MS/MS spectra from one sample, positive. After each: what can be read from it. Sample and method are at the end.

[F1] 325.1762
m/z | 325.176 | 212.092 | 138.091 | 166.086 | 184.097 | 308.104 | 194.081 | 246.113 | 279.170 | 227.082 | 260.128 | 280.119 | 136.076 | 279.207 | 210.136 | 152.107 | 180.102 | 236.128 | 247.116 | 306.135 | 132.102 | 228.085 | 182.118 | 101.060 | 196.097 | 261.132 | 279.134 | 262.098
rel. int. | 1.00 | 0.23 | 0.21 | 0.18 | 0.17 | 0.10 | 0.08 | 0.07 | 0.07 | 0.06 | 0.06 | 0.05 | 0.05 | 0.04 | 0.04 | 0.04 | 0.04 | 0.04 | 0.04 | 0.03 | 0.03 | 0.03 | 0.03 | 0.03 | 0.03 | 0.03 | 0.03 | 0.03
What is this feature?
Ion formula probably C16H25N2O5+. Retention time: 190 s.

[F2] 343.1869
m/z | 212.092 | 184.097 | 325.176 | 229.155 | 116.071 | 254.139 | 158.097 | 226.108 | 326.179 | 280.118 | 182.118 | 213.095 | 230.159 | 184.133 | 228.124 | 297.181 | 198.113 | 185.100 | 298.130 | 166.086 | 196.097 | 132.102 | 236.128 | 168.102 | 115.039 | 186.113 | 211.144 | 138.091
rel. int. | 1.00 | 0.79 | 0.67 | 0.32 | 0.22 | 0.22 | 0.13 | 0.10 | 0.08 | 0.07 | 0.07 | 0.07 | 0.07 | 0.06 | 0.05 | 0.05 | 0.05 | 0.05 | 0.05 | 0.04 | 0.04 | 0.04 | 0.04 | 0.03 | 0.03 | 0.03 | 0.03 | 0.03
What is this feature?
Ion C16H27N2O6+, likely [M+H]+ of C16H26N2O6; structure open. Retention time: 190 s.
Ranked candidates for C16H26N2O6 [M+H]+: CCC(C)C(NC(=O)C1CCCN1C(=O)CCCC(=O)O)C(=O)O (in silico) 0.07; CC(C)CC(NC(=O)C1CCCN1C(=O)CCCC(=O)O)C(=O)O (in silico) 0.05; other 0.88

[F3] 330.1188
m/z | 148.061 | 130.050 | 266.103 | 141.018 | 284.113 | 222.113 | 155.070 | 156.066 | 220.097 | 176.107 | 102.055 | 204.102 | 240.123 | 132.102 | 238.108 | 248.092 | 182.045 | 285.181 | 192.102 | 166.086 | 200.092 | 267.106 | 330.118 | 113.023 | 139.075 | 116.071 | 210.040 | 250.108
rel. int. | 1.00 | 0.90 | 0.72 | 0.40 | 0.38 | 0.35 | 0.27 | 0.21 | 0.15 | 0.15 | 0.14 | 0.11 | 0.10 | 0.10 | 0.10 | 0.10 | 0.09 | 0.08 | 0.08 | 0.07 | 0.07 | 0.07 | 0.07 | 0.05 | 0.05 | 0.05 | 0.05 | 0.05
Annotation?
Composition C14H20NO8+; not identified further. Likely class: Carboxylic acids and derivatives. Retention time: 174 s.

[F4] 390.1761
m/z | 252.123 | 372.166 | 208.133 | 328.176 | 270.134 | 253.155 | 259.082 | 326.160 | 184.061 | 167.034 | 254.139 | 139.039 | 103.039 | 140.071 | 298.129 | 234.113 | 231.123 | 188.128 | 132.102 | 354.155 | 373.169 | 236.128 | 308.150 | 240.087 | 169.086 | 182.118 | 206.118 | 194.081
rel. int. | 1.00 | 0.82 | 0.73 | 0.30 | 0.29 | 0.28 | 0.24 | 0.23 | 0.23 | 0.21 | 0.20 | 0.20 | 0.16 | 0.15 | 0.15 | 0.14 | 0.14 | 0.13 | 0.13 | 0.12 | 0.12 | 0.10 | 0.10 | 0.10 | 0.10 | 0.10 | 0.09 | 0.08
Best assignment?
Composition C17H28NO9+; not identified further. Retention time: 173 s.

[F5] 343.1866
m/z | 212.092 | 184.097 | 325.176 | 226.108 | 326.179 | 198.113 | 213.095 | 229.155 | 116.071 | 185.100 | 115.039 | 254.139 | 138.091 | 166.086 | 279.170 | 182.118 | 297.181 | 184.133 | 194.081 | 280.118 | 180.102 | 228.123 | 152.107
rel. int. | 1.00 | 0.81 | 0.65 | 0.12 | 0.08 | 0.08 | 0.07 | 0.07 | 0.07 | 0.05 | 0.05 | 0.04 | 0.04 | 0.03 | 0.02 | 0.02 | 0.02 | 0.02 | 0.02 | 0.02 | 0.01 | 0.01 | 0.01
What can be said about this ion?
Ion C16H27N2O6+, likely [M+H]+ of C16H26N2O6; structure open. Retention time: 185 s.
Ranked candidates for C16H26N2O6 [M+H]+: CCC(C)C(NC(=O)C1CCCN1C(=O)CCCC(=O)O)C(=O)O (in silico) 0.07; CC(C)CC(NC(=O)C1CCCN1C(=O)CCCC(=O)O)C(=O)O (in silico) 0.05; other 0.88

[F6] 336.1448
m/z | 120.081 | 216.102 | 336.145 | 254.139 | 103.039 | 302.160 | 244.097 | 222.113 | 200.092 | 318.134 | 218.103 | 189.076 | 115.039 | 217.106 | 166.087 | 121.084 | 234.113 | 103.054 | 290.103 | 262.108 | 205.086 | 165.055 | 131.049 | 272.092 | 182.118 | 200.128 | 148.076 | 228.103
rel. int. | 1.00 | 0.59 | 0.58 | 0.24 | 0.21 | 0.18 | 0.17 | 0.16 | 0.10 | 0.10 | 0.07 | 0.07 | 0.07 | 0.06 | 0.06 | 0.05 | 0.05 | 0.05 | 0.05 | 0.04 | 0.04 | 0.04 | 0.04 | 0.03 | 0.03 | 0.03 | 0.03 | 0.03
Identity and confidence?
Composition C17H22NO6+; not identified further. Retention time: 172 s.

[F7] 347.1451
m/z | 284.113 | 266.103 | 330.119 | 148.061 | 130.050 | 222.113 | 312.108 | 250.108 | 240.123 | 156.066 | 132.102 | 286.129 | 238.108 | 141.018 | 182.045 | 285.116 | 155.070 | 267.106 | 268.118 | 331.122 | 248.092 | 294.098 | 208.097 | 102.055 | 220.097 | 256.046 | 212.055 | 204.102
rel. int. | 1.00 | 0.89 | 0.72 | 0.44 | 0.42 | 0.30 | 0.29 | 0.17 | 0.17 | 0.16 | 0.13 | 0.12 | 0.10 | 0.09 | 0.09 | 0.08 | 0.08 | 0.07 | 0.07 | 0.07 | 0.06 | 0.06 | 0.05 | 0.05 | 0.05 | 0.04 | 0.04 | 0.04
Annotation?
Composition C14H23N2O8+; not identified further. Retention time: 174 s.

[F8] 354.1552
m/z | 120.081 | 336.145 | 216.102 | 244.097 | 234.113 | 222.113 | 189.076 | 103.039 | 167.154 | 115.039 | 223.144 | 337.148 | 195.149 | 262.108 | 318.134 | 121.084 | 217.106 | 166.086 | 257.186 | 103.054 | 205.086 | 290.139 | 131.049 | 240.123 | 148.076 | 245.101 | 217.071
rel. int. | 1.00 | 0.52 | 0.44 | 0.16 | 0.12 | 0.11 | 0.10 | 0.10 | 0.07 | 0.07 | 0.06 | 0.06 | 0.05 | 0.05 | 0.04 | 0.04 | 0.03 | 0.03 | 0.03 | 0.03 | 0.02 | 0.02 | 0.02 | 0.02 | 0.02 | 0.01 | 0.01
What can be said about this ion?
Ion C17H24NO7+, likely [M+H]+ of C17H23NO7; structure open. Retention time: 187 s.

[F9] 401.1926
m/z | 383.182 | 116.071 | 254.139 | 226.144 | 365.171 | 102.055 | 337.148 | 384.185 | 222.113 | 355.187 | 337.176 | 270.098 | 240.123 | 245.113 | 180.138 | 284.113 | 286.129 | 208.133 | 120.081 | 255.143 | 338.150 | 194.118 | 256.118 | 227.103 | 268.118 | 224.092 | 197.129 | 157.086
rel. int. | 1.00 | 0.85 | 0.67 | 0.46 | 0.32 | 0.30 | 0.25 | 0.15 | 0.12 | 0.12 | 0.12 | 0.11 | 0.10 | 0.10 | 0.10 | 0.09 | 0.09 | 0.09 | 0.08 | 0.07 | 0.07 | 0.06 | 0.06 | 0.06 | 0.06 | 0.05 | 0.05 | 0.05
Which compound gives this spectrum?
Ion C18H29N2O8+, likely [M+H]+ of C18H28N2O8; structure open. Likely class: Carboxylic acids and derivatives. Retention time: 189 s.

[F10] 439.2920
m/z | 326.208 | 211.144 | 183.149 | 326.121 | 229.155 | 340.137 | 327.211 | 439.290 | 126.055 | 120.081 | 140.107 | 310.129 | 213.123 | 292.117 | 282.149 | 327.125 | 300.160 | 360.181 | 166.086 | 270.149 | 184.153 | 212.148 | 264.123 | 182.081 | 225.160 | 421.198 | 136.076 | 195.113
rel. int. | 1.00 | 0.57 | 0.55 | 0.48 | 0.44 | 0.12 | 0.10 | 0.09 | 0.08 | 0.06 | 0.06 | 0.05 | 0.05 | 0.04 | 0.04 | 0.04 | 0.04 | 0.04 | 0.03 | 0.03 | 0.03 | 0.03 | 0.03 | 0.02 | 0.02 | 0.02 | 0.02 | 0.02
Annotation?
Ion C22H39N4O5+, likely [M+H]+ of C22H38N4O5; structure open. Retention time: 177 s.
Ranked candidates for C22H38N4O5 [M+H]+: CC(C)CC(N)C(=O)N1CCCC1C(=O)N1CCCC1C(=O)NC(CC(C)C)C(=O)O 0.09; CCC(C)C(N)C(=O)N1CCCC1C(=O)N1CCCC1C(=O)NC(CC(C)C)C(=O)O (in silico) 0.07; CCC(C)C(NC(=O)C1CCCN1C(=O)C1CCCN1C(=O)C(N)CC(C)C)C(=O)O (in silico) 0.04; CCC(C)C(N)C(=O)N1CCCC1C(=O)N1CCCC1C(=O)NC(C(=O)O)C(C)CC (in silico) 0.04; other 0.76

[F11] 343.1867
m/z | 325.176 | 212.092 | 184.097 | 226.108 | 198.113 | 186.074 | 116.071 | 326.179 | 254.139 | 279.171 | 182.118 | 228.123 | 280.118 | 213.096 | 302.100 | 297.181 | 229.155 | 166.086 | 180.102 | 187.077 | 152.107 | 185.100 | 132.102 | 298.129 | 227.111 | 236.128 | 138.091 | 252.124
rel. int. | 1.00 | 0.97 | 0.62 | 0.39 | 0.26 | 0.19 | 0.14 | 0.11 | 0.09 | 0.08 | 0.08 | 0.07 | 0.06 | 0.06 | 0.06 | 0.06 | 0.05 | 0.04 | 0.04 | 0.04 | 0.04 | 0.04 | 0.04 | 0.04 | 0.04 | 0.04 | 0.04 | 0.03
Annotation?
Ion C16H27N2O6+, likely [M+H]+ of C16H26N2O6; structure open. Retention time: 179 s.
Ranked candidates for C16H26N2O6 [M+H]+: CCC(C)C(NC(=O)C1CCCN1C(=O)CCCC(=O)O)C(=O)O (in silico) 0.07; CC(C)CC(NC(=O)C1CCCN1C(=O)CCCC(=O)O)C(=O)O (in silico) 0.05; other 0.88

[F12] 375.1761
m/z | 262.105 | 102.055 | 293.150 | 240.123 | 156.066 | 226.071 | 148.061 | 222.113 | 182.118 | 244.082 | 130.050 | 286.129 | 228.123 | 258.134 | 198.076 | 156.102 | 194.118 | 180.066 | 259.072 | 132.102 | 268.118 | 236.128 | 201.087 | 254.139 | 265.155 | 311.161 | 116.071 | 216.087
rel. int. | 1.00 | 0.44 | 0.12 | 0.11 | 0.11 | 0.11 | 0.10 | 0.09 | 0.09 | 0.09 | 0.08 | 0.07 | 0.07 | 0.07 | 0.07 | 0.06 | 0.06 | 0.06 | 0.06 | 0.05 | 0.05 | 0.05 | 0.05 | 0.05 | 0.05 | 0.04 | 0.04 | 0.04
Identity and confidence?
Ion formula probably C16H27N2O8+. Retention time: 172 s.

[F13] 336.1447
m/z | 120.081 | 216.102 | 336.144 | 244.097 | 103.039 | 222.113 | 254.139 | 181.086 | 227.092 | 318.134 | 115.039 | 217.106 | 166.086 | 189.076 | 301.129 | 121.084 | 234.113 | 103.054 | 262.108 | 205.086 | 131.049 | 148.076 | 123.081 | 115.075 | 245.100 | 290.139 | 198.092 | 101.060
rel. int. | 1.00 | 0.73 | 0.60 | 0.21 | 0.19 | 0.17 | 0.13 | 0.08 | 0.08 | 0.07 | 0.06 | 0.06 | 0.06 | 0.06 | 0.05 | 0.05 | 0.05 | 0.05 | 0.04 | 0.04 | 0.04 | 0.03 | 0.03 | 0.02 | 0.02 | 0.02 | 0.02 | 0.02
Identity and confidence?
Composition C17H22NO6+; not identified further. Retention time: 186 s.

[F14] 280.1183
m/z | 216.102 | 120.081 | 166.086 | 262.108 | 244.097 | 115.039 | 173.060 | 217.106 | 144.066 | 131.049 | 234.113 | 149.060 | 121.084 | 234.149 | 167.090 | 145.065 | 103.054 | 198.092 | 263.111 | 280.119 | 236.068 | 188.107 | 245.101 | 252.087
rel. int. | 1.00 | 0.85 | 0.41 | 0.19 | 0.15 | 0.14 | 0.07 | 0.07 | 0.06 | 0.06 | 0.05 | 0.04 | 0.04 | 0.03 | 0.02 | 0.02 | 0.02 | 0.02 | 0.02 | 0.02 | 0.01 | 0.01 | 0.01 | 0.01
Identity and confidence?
Composition C14H18NO5+; not identified further. Retention time: 179 s.

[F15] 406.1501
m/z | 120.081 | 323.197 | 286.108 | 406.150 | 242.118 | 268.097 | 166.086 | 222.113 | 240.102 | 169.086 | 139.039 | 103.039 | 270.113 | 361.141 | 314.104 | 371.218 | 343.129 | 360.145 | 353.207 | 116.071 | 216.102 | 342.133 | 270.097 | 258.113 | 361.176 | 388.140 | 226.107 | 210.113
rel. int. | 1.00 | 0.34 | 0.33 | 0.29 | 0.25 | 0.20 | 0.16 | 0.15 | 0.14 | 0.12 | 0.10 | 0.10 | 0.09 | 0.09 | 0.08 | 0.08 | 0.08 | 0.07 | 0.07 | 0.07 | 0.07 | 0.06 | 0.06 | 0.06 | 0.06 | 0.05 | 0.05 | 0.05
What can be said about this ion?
Composition C20H24NO8+; not identified further. Retention time: 187 s.

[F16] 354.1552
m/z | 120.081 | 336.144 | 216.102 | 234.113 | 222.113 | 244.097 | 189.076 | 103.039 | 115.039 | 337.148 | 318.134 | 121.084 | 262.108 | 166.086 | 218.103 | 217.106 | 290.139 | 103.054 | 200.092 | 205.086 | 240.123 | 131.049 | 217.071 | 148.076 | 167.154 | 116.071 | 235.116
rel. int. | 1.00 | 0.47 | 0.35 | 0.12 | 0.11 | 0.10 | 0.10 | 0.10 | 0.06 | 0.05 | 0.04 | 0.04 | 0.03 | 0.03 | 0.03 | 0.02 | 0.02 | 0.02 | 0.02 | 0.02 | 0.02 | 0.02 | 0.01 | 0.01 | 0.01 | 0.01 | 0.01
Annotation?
Ion C17H24NO7+, likely [M+H]+ of C17H23NO7; structure open. Likely class: Carboxylic acids and derivatives. Retention time: 174 s.

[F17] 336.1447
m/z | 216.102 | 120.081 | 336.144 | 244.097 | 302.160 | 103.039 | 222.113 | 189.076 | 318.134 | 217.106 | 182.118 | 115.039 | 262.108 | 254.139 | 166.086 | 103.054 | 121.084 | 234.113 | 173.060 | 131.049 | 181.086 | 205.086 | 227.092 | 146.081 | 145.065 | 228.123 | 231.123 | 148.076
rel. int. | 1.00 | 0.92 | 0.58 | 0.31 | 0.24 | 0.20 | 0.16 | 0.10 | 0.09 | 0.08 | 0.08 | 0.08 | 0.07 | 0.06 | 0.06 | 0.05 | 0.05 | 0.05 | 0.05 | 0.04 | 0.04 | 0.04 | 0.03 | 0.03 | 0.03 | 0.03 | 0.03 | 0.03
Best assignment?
Composition C17H22NO6+; not identified further. Retention time: 177 s.

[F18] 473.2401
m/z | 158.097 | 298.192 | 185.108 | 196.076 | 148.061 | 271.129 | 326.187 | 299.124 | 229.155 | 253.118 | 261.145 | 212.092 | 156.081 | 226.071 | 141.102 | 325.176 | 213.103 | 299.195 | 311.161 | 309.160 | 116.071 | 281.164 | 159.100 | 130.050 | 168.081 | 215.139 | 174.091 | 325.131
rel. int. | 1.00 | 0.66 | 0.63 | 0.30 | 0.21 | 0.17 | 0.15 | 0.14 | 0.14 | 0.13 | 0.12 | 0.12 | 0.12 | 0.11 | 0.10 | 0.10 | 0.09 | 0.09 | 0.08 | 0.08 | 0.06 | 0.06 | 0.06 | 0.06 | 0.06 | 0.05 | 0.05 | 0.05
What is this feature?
Ion C24H33N4O6+, likely [M+H]+ of C24H32N4O6; structure open. Retention time: 180 s.

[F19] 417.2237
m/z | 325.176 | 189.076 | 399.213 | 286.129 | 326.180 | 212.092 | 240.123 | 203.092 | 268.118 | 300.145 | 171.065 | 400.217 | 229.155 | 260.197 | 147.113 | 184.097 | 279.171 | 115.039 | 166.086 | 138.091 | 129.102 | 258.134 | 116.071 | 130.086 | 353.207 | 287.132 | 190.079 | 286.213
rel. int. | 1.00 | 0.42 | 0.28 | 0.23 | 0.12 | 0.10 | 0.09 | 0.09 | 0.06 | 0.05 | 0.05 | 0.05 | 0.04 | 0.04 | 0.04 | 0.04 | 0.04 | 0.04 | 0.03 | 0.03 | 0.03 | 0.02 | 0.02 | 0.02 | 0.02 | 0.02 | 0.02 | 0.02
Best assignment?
Ion C19H33N2O8+, likely [M+H]+ of C19H32N2O8; structure open. Likely class: Carboxylic acids and derivatives. Retention time: 181 s.

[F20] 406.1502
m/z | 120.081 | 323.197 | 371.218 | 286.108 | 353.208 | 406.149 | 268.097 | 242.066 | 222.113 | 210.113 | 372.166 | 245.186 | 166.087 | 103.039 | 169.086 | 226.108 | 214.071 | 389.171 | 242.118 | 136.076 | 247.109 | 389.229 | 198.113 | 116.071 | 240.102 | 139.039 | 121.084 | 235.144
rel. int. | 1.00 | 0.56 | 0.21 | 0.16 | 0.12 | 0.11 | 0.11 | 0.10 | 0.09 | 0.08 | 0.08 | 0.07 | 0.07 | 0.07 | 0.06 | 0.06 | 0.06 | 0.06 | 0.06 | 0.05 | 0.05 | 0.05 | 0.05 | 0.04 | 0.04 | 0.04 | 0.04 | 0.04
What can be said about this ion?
Composition C20H24NO8+; not identified further. Retention time: 176 s.

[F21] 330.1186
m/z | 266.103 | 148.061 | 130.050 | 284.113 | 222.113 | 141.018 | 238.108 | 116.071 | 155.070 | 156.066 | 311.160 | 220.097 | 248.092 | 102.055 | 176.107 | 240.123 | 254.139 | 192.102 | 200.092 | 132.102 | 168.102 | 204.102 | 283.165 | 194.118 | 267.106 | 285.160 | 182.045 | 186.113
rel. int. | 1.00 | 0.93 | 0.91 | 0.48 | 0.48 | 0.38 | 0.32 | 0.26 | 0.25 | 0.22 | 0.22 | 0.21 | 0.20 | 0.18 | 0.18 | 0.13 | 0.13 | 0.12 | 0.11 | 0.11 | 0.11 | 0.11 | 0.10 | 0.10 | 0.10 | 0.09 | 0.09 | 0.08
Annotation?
Composition C14H20NO8+; not identified further. Likely class: Carboxylic acids and derivatives. Retention time: 179 s.

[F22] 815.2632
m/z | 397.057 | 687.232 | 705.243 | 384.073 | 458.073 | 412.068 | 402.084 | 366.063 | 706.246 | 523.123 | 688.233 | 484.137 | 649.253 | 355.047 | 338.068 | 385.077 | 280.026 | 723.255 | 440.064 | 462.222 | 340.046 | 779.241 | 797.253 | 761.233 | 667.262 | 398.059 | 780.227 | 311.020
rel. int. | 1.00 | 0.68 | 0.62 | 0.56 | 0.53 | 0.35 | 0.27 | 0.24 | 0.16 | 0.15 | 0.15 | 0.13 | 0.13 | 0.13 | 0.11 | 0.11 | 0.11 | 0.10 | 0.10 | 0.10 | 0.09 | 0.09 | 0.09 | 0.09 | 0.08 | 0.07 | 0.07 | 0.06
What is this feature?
Not annotated. Retention time: 190 s.

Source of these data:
Sample origin: Novosphingobium sp. CF614
Acquired on: Q Exactive
Medium: R2A
Material: culture supernatant
Extract: methanol-water (1:1)
Strain: Novosphingobium sp. CF614
Method: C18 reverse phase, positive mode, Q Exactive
Title: Populus trees 153 microbial isolates
Keywords: Populus tree, Plant-microbiome
